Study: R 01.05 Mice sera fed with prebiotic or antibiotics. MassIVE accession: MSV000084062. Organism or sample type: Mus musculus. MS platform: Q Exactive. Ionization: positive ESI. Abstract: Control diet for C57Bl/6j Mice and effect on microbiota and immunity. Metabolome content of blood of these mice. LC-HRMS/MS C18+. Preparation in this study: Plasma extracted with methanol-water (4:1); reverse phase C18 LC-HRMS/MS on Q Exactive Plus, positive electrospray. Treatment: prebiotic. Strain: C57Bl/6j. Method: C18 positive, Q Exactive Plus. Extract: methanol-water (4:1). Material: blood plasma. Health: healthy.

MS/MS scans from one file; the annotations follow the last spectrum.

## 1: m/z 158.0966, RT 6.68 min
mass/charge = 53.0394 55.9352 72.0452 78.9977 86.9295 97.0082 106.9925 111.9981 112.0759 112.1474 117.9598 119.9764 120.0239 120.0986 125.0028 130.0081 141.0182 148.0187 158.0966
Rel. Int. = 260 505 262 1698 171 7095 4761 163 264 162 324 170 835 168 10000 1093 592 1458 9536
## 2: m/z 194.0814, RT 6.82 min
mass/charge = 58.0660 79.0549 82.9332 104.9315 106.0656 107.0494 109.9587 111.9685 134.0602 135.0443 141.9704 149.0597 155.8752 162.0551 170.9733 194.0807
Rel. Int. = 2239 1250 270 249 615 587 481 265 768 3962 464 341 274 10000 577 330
annotation = [C3H8N+] [C6H7+] - - [C7H8N+ (C3H4O3 lost)] [C7H7O+ (C3H5NO2 lost)] - - [C8H8NO+ (C2H4O2 lost)] [C8H7O2+ (C2H5NO lost)] - - - [C9H8NO2+ (CH4O lost)] - [C10H12NO3+ (precursor)]
## 3: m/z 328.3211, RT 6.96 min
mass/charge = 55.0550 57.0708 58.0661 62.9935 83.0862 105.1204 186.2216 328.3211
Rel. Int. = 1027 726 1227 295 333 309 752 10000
annotation = [C4H7+] [C4H9+] [C3H8N+] - [C6H11+] - [C12H28N+] [C20H42NO2+ (precursor)]
## 4: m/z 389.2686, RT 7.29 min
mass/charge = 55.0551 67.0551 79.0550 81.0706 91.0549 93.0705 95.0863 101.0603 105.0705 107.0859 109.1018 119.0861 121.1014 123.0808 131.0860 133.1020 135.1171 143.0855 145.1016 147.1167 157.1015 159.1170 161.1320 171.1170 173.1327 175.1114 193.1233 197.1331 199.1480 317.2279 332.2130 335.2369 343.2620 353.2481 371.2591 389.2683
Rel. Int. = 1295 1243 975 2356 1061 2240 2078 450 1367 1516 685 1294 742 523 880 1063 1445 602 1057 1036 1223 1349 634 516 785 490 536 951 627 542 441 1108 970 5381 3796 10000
annotation = [C4H7+] [C5H7+] [C6H7+] [C6H9+] [C7H7+] [C7H9+] [C7H11+] [C5H9O2+] [C8H9+] [C8H11+] [C8H13+] [C9H11+] [C9H13+] [C8H11O+] [C10H11+] [C10H13+] [C10H15+] [C11H11+] [C11H13+] [C11H15+] [C12H13+] [C12H15+] - [C13H15+] [C13H17+] - [C12H17O2+] [C15H17+] - [C24H29+ (H8O4 lost)] - - - [C24H33O2+ (2 H2O lost)] [C24H35O3+ (H2O lost)] [C24H37O4+ (precursor)]
## 5: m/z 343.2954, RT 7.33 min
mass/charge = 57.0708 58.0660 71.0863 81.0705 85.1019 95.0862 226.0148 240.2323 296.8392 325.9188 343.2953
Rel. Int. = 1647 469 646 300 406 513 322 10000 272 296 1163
annotation = [C4H9+] - [C5H11+] - [C6H13+] [C7H11+] - [C15H30NO+] - - [C19H39N2O3+ (precursor)]
## 6: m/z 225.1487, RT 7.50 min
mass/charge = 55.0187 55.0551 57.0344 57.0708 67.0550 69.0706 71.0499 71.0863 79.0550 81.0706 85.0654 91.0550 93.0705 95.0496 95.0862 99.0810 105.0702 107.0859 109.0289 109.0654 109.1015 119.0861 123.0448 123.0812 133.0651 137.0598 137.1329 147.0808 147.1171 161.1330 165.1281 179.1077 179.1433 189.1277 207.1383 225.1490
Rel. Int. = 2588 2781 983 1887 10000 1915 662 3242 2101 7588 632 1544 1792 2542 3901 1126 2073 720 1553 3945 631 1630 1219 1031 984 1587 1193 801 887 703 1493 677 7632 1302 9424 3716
annotation = [C3H3O+] [C4H7+] [C3H5O+] [C4H9+] [C5H7+] [C5H9+] [C4H7O+] [C5H11+] [C6H7+] [C6H9+] [C5H9O+] [C7H7+] [C7H9+] [C6H7O+] [C7H11+] [C6H11O+] [C8H9+] [C8H11+] [C6H5O2+] [C7H9O+] [C8H13+] [C9H11+] [C7H7O2+] [C8H11O+] - [C8H9O2+ (C5H12O lost)] [C10H17+ (C3H4O3 lost)] [C10H11O+ (C3H10O2 lost)] [C11H15+ (C2H6O3 lost)] [C12H17+ (CH2O2 + H2O lost)] [C11H17O+ (C2H4O2 lost)] [C11H15O2+ (C2H6O lost)] [C12H19O+ (CH2O2 lost)] [C13H17O+ (2 H2O lost)] [C13H19O2+ (H2O lost)] [C13H21O3+ (precursor)]
## 7: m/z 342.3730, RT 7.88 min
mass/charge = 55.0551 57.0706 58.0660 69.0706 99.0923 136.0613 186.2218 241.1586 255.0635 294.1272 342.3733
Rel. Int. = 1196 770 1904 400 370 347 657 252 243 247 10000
annotation = [C4H7+] [C4H9+] [C3H8N+] [C5H9+] - - [C12H28N+] - - - [C22H48NO+ (precursor)]
## 8: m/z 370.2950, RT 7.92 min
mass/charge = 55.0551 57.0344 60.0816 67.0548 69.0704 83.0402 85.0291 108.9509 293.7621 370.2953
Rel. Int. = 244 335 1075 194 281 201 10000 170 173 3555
annotation = - - [C3H10N+] - - - [C4H5O2+] - - [C21H40NO4+ (precursor)]
## 9: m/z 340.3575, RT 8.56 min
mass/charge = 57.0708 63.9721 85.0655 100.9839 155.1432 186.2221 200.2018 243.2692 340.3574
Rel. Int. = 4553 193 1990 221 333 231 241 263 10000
annotation = [C4H9+] - [C5H9O+] - [C10H19O+] [C12H28N+] [C12H26NO+] [C16H35O+ (C6H11N lost)] [C22H46NO+ (precursor)]
## 10: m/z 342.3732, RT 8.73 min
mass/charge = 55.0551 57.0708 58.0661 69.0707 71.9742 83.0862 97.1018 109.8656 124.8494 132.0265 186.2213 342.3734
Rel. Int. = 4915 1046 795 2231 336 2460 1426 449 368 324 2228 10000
annotation = [C4H7+] [C4H9+] [C3H8N+] [C5H9+] - [C6H11+] [C7H13+] - - - - [C22H48NO+ (precursor)]
## 11: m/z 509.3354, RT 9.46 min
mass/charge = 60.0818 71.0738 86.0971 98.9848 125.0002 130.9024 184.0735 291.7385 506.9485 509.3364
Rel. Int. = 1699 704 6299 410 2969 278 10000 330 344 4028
annotation = [C3H10N+] - [C5H12N+] [H4O4P+] [C2H6O4P+] - [C5H15NO4P+] - - [C24H50N2O7P+ (precursor)]
## 12: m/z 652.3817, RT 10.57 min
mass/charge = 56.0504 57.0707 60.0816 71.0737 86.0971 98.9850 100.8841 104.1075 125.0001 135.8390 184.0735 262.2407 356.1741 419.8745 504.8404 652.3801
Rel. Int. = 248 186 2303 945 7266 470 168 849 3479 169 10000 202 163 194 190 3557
annotation = - - [C3H10N+] - [C5H12N+] [H4O4P+] - [C5H14NO+] [C2H6O4P+] - [C5H15NO4P+] - - - - [C31H59NO11P+ (precursor)]
## 13: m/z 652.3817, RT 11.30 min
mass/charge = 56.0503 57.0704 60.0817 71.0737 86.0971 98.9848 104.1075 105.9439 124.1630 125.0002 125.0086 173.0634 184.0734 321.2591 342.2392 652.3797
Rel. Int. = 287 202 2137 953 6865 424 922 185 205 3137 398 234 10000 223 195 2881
annotation = - - [C3H10N+] - [C5H12N+] [H4O4P+] [C5H14NO+] - - [C2H6O4P+] - - [C5H15NO4P+] - - [C31H59NO11P+ (precursor)]
## 14: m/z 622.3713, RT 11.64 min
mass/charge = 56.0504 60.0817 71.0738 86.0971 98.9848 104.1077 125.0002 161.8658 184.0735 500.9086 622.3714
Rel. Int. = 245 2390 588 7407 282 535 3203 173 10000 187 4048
annotation = - [C3H10N+] - [C5H12N+] - [C5H14NO+] [C2H6O4P+] - [C5H15NO4P+] - [C30H57NO10P+ (precursor)]
## 15: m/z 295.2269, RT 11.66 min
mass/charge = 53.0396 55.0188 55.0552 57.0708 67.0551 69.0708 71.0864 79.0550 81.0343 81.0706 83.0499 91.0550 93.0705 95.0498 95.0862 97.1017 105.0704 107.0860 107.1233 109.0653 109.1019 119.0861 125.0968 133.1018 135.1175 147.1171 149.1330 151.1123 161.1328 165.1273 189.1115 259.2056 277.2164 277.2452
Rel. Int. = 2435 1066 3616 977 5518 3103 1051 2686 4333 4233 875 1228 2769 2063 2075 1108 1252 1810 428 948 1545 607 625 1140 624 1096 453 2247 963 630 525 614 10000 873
annotation = [C4H5+] [C3H3O+] [C4H7+] [C4H9+] [C5H7+] [C5H9+] [C5H11+] [C6H7+] [C5H5O+] [C6H9+] [C5H7O+] [C7H7+] [C7H9+] [C6H7O+] [C7H11+] [C7H13+] [C8H9+] [C8H11+] - [C7H9O+] [C8H13+] [C9H11+] [C8H13O+] [C10H13+] [C10H15+] [C11H15+] [C11H17+] [C10H15O+] [C12H17+] [C11H17O+] - - [C18H29O2+ (H2O lost)] -
## 16: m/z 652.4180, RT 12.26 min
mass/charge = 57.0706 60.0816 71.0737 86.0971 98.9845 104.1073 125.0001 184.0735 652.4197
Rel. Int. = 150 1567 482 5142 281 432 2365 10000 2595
annotation = - [C3H10N+] - [C5H12N+] - [C5H14NO+] [C2H6O4P+] [C5H15NO4P+] [C32H63NO10P+ (precursor)]
## 17: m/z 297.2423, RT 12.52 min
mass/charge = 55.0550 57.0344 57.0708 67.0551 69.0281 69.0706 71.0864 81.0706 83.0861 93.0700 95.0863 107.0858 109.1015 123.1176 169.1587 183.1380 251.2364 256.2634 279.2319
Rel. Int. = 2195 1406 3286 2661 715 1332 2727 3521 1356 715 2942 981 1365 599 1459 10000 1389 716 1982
annotation = [C4H7+] [C3H5O+] [C4H9+] [C5H7+] - [C5H9+] [C5H11+] [C6H9+] [C6H11+] [C7H9+] [C7H11+] [C8H11+] [C8H13+] [C9H15+] [C11H21O+] [C11H19O2+] - - -
## 18: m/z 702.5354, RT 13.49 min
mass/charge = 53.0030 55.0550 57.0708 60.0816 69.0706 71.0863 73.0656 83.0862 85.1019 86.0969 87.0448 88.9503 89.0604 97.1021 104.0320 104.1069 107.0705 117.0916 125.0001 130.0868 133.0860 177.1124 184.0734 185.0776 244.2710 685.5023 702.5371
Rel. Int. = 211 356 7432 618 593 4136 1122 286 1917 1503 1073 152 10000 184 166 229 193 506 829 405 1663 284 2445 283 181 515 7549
annotation = - - [C4H9+] - [C5H9+] [C5H11+] [C4H9O+] - [C6H13+] - [C4H7O2+] - [C4H9O2+] - - - - [C6H13O2+] - - [C6H13O3+] - [C9H12O4+•] - - - [C35H76NO12+ (precursor)]

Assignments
1 (158.0966): Unassigned.
2 (194.0814): Ion C10H12NO3+, likely [M+H]+ of C10H11NO3; structure open.
3 (328.3211): The ion is C20H42NO2+. Confidence 0.99.
Candidates, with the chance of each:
- N,N-Dimethylsphingosine, CCCCCCCCCCCCCC=CC(O)C(CO)N(C)C as [M+H]+, p=0.16
- oleyl acetate, CCCCCCCCC=CCCCCCCCCOC(C)=O as [M+NH4]+, p=0.06
- none of these, p=0.78
4 (389.2686): The ion is C24H37O4+. Confidence 1.00.
5 (343.2954): Lauramidopropyl betaine, C19H39N2O3, [M]+, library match (level 2). SMILES CCCCCCCCCCCC(=O)NCCC[N+](C)(C)CC(=O)O Chain isomers are possible.
6 (225.1487): The ion is C13H21O3+.
7 (342.3730): The ion is C22H48NO+. Confidence 1.00.
Candidates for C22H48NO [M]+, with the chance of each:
- decyl-(2-hydroxydecyl)-dimethylazanium, CCCCCCCCCC[N+](C)(C)CC(O)CCCCCCCC, p=0.16
- CCCCCCCCCC[N+](C)(C)CCCCCCCCCCO (in silico), p=0.14
- none of these, p=0.70
8 (370.2950): The ion is C21H40NO4+.
9 (340.3575): Ion C22H46NO+, likely [M]+ of C22H46NO; structure open. Confidence 0.92.
10 (342.3732): The ion is C22H48NO+. Confidence 0.99.
11 (509.3354): The ion is C24H50N2O7P+.
Candidates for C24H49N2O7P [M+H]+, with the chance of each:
- CCCCCCCCCCCCCCCC(=O)NC(COP(=O)([O-])OCC[N+](C)(C)C)C(=O)O, p=0.14
- none of these, p=0.86
12 (652.3817): Ion formula probably C31H59NO11P+.
13 (652.3817): Ion formula probably C31H59NO11P+.
14 (622.3713): The ion is C30H57NO10P+.
15 (295.2269): The ion is C18H31O3+. Confidence 1.00.
16 (652.4180): The ion is C32H63NO10P+. Class: Glycerophospholipids.
17 (297.2423): The ion is C18H33O3+.
18 (702.5354): Ion C35H76NO12+, likely [M+NH4]+ of C35H72O12; structure open. Class: Organooxygen compounds.
Candidates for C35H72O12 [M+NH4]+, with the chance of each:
- CCCCCCCCCCCCCOCCOCCOCCOCCOCCOCCOCCOCCOCCOCCOCCO, p=0.30
- CC(C)CCCCCCCCCCOCCOCCOCCOCCOCCOCCOCCOCCOCCOCCOCCO, p=0.08
- none of these, p=0.62
